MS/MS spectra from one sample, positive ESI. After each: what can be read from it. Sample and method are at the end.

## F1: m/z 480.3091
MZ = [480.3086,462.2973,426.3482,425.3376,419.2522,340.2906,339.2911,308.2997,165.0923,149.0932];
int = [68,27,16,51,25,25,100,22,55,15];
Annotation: LPE 18:1, C23H46NO7P, [M+H]+; lysophosphatidylethanolamine by its class-specific fragments. It comes off at 365 s.
Peak formulas, by exact mass: 480.3086 = precursor; 462.2973 = C23H45NO6P+ loss of H2O

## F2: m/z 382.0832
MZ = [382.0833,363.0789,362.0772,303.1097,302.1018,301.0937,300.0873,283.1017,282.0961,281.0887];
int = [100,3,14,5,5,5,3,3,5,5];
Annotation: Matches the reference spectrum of celecoxib. Formula C17H14F3N3O2S, ion [M+H]+, structure Cc1ccc(-c2cc(C(F)(F)F)nn2-c2ccc(S(N)(=O)=O)cc2)cc1. Compound class: Organoheterocyclic compounds / Azoles. It comes off at 336 s.
Peak formulas, by exact mass: 382.0833 = precursor; 362.0772 = C17H14F2N3O2S+ loss of HF; 303.1097 = C17H14F3N2+ (piece *c1ccc(-n2nc(C(F)(F)F)cc2-c2ccc(C)cc2)cc1); 302.1018 = C17H13F3N2+•; 301.0937 = C17H12F3N2+ (piece *c1ccc(-n2nc(C(F)(F)F)cc2-c2ccc(C)cc2)cc1); 300.0873 = C17H11F3N2+•

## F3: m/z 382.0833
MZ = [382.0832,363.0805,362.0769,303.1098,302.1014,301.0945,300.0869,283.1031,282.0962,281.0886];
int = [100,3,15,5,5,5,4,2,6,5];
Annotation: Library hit: celecoxib; C17H14F3N3O2S; [M+H]+; Cc1ccc(-c2cc(C(F)(F)F)nn2-c2ccc(S(N)(=O)=O)cc2)cc1. Class: Organoheterocyclic compounds / Azoles. It comes off at 334 s.
Peak formulas, by exact mass: 382.0832 = precursor; 362.0769 = C17H14F2N3O2S+ loss of HF; 303.1098 = C17H14F3N2+ (piece *c1ccc(-n2nc(C(F)(F)F)cc2-c2ccc(C)cc2)cc1); 302.1014 = C17H13F3N2+•; 301.0945 = C17H12F3N2+ (piece *c1ccc(-n2nc(C(F)(F)F)cc2-c2ccc(C)cc2)cc1); 300.0869 = C17H11F3N2+•; 283.1031 = C17H13F2N2+ loss of H2FNO2S

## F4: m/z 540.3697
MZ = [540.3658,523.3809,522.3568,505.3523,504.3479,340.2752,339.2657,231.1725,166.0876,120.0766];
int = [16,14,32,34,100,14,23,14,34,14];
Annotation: The ion is C33H50NO5+. Likely class: Steroids and steroid derivatives. It comes off at 346 s.
Peak formulas, by exact mass: 540.3658 = precursor; 522.3568 = C33H48NO4+ loss of H2O; 504.3479 = C33H46NO3+ loss of 2 H2O; 340.2752 = C24H36O+•; 339.2657 = C24H35O+

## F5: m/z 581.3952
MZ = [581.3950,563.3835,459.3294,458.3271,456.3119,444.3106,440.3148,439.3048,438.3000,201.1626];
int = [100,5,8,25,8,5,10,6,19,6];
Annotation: The ion is C35H53N2O5+. Another ion of the same compound would help confirm this. It comes off at 344 s.
Peak formulas, by exact mass: 581.3950 = precursor; 563.3835 = C35H51N2O4+ loss of H2O; 458.3271 = C28H44NO4+ loss of C7H9NO; 456.3119 = C28H42NO4+ loss of C7H11NO; 444.3106 = C27H42NO4+ loss of C8H11NO; 440.3148 = C28H42NO3+ loss of C7H11NO2; 438.3000 = C28H40NO3+ loss of C7H13NO2; 201.1626 = C15H21+

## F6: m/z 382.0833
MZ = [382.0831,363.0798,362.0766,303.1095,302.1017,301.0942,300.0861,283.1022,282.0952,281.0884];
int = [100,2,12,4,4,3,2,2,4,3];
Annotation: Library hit: celecoxib; C17H14F3N3O2S; [M+H]+; Cc1ccc(-c2cc(C(F)(F)F)nn2-c2ccc(S(N)(=O)=O)cc2)cc1. Stereochemistry is not determined. Class: Azoles. It comes off at 335 s.
Peak formulas, by exact mass: 382.0831 = precursor; 362.0766 = C17H14F2N3O2S+ loss of HF; 303.1095 = C17H14F3N2+ (piece *c1ccc(-n2nc(C(F)(F)F)cc2-c2ccc(C)cc2)cc1); 302.1017 = C17H13F3N2+•; 301.0942 = C17H12F3N2+ (piece *c1ccc(-n2nc(C(F)(F)F)cc2-c2ccc(C)cc2)cc1); 283.1022 = C17H13F2N2+ loss of H2FNO2S; 282.0952 = C17H12F2N2+•

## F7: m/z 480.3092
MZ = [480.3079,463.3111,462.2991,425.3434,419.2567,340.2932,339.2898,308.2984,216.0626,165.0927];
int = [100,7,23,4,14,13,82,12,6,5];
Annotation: Fragments are those of a lysophosphatidylethanolamine. Mass fits LPE 18:1, C23H46NO7P, as [M+H]+. The chain is known only by its carbons and double bonds. It comes off at 363 s.
Peak formulas, by exact mass: 480.3079 = precursor; 462.2991 = C23H45NO6P+ loss of H2O; 419.2567 = C21H40O6P+ loss of C2H7NO; 339.2898 = C21H39O3+ loss of C2H8NO4P; 216.0626 = C5H15NO6P+

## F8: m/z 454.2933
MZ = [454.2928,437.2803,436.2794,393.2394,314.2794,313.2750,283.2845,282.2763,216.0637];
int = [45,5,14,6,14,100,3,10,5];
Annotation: LPE 16:0, C21H44NO7P, [M+H]+; lysophosphatidylethanolamine by its class-specific fragments. It comes off at 355 s.
Peak formulas, by exact mass: 454.2928 = precursor; 436.2794 = C21H43NO6P+ loss of H2O; 393.2394 = C19H38O6P+ loss of C2H7NO; 216.0637 = C5H15NO6P+

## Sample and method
Species: Homo sapiens
Instrument: maXis impact HD
Material: stool (fecal swab)
Method: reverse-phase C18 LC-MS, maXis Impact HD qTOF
Extract: 90% ethanol-water
Dataset: American Gut Phase 1 - Metabolomics
Keywords: human, stool, fecal, metabolome
